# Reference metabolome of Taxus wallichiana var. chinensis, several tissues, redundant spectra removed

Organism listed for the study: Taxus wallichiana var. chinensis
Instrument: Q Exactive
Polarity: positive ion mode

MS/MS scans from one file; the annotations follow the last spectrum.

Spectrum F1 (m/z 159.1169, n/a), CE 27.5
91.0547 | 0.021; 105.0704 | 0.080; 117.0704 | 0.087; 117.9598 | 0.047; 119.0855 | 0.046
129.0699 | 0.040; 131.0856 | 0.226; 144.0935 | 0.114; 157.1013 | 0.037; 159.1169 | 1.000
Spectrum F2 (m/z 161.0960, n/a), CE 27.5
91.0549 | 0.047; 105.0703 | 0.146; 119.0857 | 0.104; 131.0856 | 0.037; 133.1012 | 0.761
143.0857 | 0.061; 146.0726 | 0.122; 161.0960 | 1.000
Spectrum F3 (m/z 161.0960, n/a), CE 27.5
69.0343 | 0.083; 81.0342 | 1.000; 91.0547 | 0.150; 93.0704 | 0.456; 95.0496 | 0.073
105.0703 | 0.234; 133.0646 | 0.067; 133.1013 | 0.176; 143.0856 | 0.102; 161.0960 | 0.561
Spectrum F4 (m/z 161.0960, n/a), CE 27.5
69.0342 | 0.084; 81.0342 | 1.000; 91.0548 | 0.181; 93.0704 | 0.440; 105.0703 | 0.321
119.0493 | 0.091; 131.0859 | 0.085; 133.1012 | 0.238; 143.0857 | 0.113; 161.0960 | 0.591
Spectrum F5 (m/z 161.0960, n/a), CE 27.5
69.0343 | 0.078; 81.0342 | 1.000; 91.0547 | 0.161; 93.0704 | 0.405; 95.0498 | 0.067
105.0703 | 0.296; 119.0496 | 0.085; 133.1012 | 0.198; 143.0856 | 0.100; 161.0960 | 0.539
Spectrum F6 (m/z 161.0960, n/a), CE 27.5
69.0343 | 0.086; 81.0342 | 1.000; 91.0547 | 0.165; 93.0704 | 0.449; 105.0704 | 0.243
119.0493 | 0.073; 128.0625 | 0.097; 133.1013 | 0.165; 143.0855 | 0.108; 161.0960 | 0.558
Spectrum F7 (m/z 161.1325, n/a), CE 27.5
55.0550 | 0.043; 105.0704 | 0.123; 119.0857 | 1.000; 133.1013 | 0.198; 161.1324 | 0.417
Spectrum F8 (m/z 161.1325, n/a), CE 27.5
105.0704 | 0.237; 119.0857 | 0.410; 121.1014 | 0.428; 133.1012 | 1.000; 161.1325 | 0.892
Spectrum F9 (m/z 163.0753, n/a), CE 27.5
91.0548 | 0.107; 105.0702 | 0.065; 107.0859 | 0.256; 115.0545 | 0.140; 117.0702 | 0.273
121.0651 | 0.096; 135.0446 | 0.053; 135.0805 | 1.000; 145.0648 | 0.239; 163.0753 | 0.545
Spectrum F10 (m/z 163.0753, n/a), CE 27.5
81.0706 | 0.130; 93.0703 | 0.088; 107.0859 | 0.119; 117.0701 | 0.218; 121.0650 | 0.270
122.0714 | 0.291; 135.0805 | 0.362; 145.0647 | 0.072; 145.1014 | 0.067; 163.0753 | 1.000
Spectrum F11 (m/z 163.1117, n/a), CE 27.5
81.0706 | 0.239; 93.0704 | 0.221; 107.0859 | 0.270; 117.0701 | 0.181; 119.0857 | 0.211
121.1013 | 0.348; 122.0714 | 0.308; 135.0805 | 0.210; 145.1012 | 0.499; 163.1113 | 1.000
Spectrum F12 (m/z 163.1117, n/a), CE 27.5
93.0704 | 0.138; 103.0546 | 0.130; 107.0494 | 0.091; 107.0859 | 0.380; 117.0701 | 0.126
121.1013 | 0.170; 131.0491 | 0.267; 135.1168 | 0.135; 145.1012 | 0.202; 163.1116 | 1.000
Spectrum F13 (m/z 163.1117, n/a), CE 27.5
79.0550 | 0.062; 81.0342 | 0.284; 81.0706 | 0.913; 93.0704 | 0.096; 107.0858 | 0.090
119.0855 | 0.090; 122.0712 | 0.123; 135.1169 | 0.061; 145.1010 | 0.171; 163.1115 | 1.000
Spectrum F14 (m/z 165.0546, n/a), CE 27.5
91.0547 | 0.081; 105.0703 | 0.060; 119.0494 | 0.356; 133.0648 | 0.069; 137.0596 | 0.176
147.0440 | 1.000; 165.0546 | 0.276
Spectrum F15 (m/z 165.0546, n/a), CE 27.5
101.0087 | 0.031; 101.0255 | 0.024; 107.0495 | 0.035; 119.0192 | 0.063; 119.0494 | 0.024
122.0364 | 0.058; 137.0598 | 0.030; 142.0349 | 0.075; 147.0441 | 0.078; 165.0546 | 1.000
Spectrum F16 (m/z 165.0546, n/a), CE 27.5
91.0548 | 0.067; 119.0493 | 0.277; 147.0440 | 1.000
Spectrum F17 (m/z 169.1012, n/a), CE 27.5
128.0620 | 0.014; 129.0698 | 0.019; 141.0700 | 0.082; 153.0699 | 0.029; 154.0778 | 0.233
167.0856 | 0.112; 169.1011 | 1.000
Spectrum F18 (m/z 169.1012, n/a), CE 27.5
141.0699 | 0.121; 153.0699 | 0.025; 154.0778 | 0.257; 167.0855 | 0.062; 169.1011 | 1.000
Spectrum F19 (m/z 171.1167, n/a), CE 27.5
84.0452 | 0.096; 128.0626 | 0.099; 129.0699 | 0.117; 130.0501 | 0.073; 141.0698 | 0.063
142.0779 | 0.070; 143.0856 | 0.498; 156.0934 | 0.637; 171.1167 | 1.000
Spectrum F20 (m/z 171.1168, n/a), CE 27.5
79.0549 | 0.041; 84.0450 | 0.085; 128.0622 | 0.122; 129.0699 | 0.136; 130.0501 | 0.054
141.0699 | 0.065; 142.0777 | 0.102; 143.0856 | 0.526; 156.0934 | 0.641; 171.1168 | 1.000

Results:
F1 (159.1169): Composition C12H15+; not identified further.
Peak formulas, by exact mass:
- m/z 91.0547 C7H7+ (loss of C5H8)
- m/z 105.0704 C8H9+ (loss of C4H6)
- m/z 117.0704 C9H9+ (loss of C3H6)
- m/z 119.0855 C9H11+ (loss of C3H4)
- m/z 129.0699 C10H9+ (loss of C2H6)
- m/z 131.0856 C10H11+ (loss of C2H4)
- m/z 144.0935 C11H12+•
- m/z 159.1169 precursor
F2 (161.0960): Composition C11H13O+; not identified further.
Structure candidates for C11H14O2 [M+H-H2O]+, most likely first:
- 2-hydroxy-2-methyl-5,6,7,8-tetrahydronaphthalen-1-one, CC1(O)C=CC2=C(CCCC2)C1=O 0.08
- 5-(cyclopenten-1-yl)-4-hydroxy-4-methylcyclopent-2-en-1-one, CC1(O)C=CC(=O)C1C1=CCCC1 0.06
- not listed 0.86
Peak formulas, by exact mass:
- m/z 91.0549 C7H7+ (loss of C4H6O)
- m/z 105.0703 C8H9+ (loss of C3H4O)
- m/z 119.0857 C9H11+ (loss of C2H2O)
- m/z 131.0856 C10H11+ (loss of CH2O)
- m/z 133.1012 C10H13+ (loss of CO)
- m/z 143.0857 C11H11+ (loss of H2O)
- m/z 146.0726 C10H10O+•
- m/z 161.0960 precursor
F3 (161.0960): Composition C11H13O+; not identified further.
Peak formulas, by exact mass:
- m/z 69.0343 C4H5O+ (loss of C7H8)
- m/z 81.0342 C5H5O+ (loss of C6H8)
- m/z 91.0547 C7H7+ (loss of C4H6O)
- m/z 93.0704 C7H9+ (loss of C4H4O)
- m/z 95.0496 C6H7O+ (loss of C5H6)
- m/z 105.0703 C8H9+ (loss of C3H4O)
- m/z 133.0646 C9H9O+ (loss of C2H4)
- m/z 133.1013 C10H13+ (loss of CO)
- m/z 143.0856 C11H11+ (loss of H2O)
- m/z 161.0960 precursor
F4 (161.0960): Composition C11H13O+; not identified further.
Peak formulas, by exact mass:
- m/z 69.0342 C4H5O+ (loss of C7H8)
- m/z 81.0342 C5H5O+ (loss of C6H8)
- m/z 91.0548 C7H7+ (loss of C4H6O)
- m/z 93.0704 C7H9+ (loss of C4H4O)
- m/z 105.0703 C8H9+ (loss of C3H4O)
- m/z 119.0493 C8H7O+ (loss of C3H6)
- m/z 131.0859 C10H11+ (loss of CH2O)
- m/z 133.1012 C10H13+ (loss of CO)
- m/z 143.0857 C11H11+ (loss of H2O)
- m/z 161.0960 precursor
F5 (161.0960): Composition C11H13O+; not identified further.
Peak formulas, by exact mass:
- m/z 69.0343 C4H5O+ (loss of C7H8)
- m/z 81.0342 C5H5O+ (loss of C6H8)
- m/z 91.0547 C7H7+ (loss of C4H6O)
- m/z 93.0704 C7H9+ (loss of C4H4O)
- m/z 95.0498 C6H7O+ (loss of C5H6)
- m/z 105.0703 C8H9+ (loss of C3H4O)
- m/z 119.0496 C8H7O+ (loss of C3H6)
- m/z 133.1012 C10H13+ (loss of CO)
- m/z 143.0856 C11H11+ (loss of H2O)
- m/z 161.0960 precursor
F6 (161.0960): Composition C11H13O+; not identified further.
Peak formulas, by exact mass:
- m/z 69.0343 C4H5O+ (loss of C7H8)
- m/z 81.0342 C5H5O+ (loss of C6H8)
- m/z 91.0547 C7H7+ (loss of C4H6O)
- m/z 93.0704 C7H9+ (loss of C4H4O)
- m/z 105.0704 C8H9+ (loss of C3H4O)
- m/z 119.0493 C8H7O+ (loss of C3H6)
- m/z 133.1013 C10H13+ (loss of CO)
- m/z 143.0855 C11H11+ (loss of H2O)
- m/z 161.0960 precursor
F7 (161.1325): Composition C12H17+; not identified further.
Peak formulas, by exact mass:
- m/z 55.0550 C4H7+
- m/z 105.0704 C8H9+ (loss of C4H8)
- m/z 119.0857 C9H11+ (loss of C3H6)
- m/z 133.1013 C10H13+ (loss of C2H4)
- m/z 161.1324 precursor
F8 (161.1325): Composition C12H17+; not identified further.
Peak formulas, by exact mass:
- m/z 105.0704 C8H9+ (loss of C4H8)
- m/z 119.0857 C9H11+ (loss of C3H6)
- m/z 121.1014 C9H13+ (loss of C3H4)
- m/z 133.1012 C10H13+ (loss of C2H4)
- m/z 161.1325 precursor
F9 (163.0753): Composition C10H11O2+; not identified further.
Peak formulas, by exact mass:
- m/z 91.0548 C7H7+ (loss of C3H4O2)
- m/z 105.0702 C8H9+ (loss of C2H2O2)
- m/z 107.0859 C8H11+ (loss of C2O2)
- m/z 115.0545 C9H7+ (loss of CH4O2)
- m/z 117.0702 C9H9+ (loss of CH2O2)
- m/z 121.0651 C8H9O+ (loss of C2H2O)
- m/z 135.0446 C8H7O2+ (loss of C2H4)
- m/z 135.0805 C9H11O+ (loss of CO)
- m/z 145.0648 C10H9O+ (loss of H2O)
- m/z 163.0753 precursor
F10 (163.0753): Composition C10H11O2+; not identified further.
Peak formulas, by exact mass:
- m/z 81.0706 C6H9+ (loss of C4H2O2)
- m/z 93.0703 C7H9+ (loss of C3H2O2)
- m/z 107.0859 C8H11+ (loss of C2O2)
- m/z 117.0701 C9H9+ (loss of CH2O2)
- m/z 121.0650 C8H9O+ (loss of C2H2O)
- m/z 135.0805 C9H11O+ (loss of CO)
- m/z 145.0647 C10H9O+ (loss of H2O)
- m/z 163.0753 precursor
F11 (163.1117): Composition C11H15O+; not identified further.
Peak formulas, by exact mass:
- m/z 81.0706 C6H9+ (loss of C5H6O)
- m/z 93.0704 C7H9+ (loss of C4H6O)
- m/z 107.0859 C8H11+ (loss of C3H4O)
- m/z 117.0701 C9H9+ (loss of C2H6O)
- m/z 119.0857 C9H11+ (loss of C2H4O)
- m/z 121.1013 C9H13+ (loss of C2H2O)
- m/z 135.0805 C9H11O+ (loss of C2H4)
- m/z 145.1012 C11H13+ (loss of H2O)
- m/z 163.1113 precursor
F12 (163.1117): Composition C11H15O+; not identified further.
Peak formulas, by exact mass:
- m/z 93.0704 C7H9+ (loss of C4H6O)
- m/z 103.0546 C8H7+ (loss of C3H8O)
- m/z 107.0494 C7H7O+ (loss of C4H8)
- m/z 107.0859 C8H11+ (loss of C3H4O)
- m/z 117.0701 C9H9+ (loss of C2H6O)
- m/z 121.1013 C9H13+ (loss of C2H2O)
- m/z 135.1168 C10H15+ (loss of CO)
- m/z 145.1012 C11H13+ (loss of H2O)
- m/z 163.1116 precursor
F13 (163.1117): Composition C11H15O+; not identified further.
Peak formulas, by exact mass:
- m/z 79.0550 C6H7+ (loss of C5H8O)
- m/z 81.0342 C5H5O+ (loss of C6H10)
- m/z 81.0706 C6H9+ (loss of C5H6O)
- m/z 93.0704 C7H9+ (loss of C4H6O)
- m/z 107.0858 C8H11+ (loss of C3H4O)
- m/z 119.0855 C9H11+ (loss of C2H4O)
- m/z 135.1169 C10H15+ (loss of CO)
- m/z 145.1010 C11H13+ (loss of H2O)
- m/z 163.1115 precursor
F14 (165.0546): Composition C9H9O3+; not identified further. Likely class: Cinnamic acids and derivatives.
Peak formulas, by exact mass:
- m/z 91.0547 C7H7+ (loss of C2H2O3)
- m/z 119.0494 C8H7O+ (loss of CH2O2)
- m/z 137.0596 C8H9O2+ (loss of CO)
- m/z 147.0440 C9H7O2+ (loss of H2O)
- m/z 165.0546 precursor
F15 (165.0546): Composition C9H9O3+; not identified further.
Peak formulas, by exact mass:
- m/z 107.0495 C7H7O+ (loss of C2H2O2)
- m/z 119.0494 C8H7O+ (loss of CH2O2)
- m/z 122.0364 C7H6O2+•
- m/z 137.0598 C8H9O2+ (loss of CO)
- m/z 147.0441 C9H7O2+ (loss of H2O)
- m/z 165.0546 precursor
F16 (165.0546): Composition C9H9O3+; not identified further.
Peak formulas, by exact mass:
- m/z 91.0548 C7H7+ (loss of C2H2O3)
- m/z 119.0493 C8H7O+ (loss of CH2O2)
- m/z 147.0440 C9H7O2+ (loss of H2O)
F17 (169.1012): Composition C13H13+; not identified further.
Peak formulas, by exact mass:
- m/z 129.0698 C10H9+ (loss of C3H4)
- m/z 141.0700 C11H9+ (loss of C2H4)
- m/z 153.0699 C12H9+ (loss of CH4)
- m/z 154.0778 C12H10+•
- m/z 169.1011 precursor
F18 (169.1012): Composition C13H13+; not identified further.
Peak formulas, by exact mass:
- m/z 141.0699 C11H9+ (loss of C2H4)
- m/z 153.0699 C12H9+ (loss of CH4)
- m/z 154.0778 C12H10+•
- m/z 169.1011 precursor
F19 (171.1167): Composition C13H15+; not identified further.
Peak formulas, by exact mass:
- m/z 128.0626 C10H8+•
- m/z 129.0699 C10H9+ (loss of C3H6)
- m/z 141.0698 C11H9+ (loss of C2H6)
- m/z 142.0779 C11H10+•
- m/z 143.0856 C11H11+ (loss of C2H4)
- m/z 156.0934 C12H12+•
- m/z 171.1167 precursor
F20 (171.1168): Composition C13H15+; not identified further.
Peak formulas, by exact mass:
- m/z 79.0549 C6H7+ (loss of C7H8)
- m/z 128.0622 C10H8+•
- m/z 129.0699 C10H9+ (loss of C3H6)
- m/z 141.0699 C11H9+ (loss of C2H6)
- m/z 142.0777 C11H10+•
- m/z 143.0856 C11H11+ (loss of C2H4)
- m/z 156.0934 C12H12+•
- m/z 171.1168 precursor
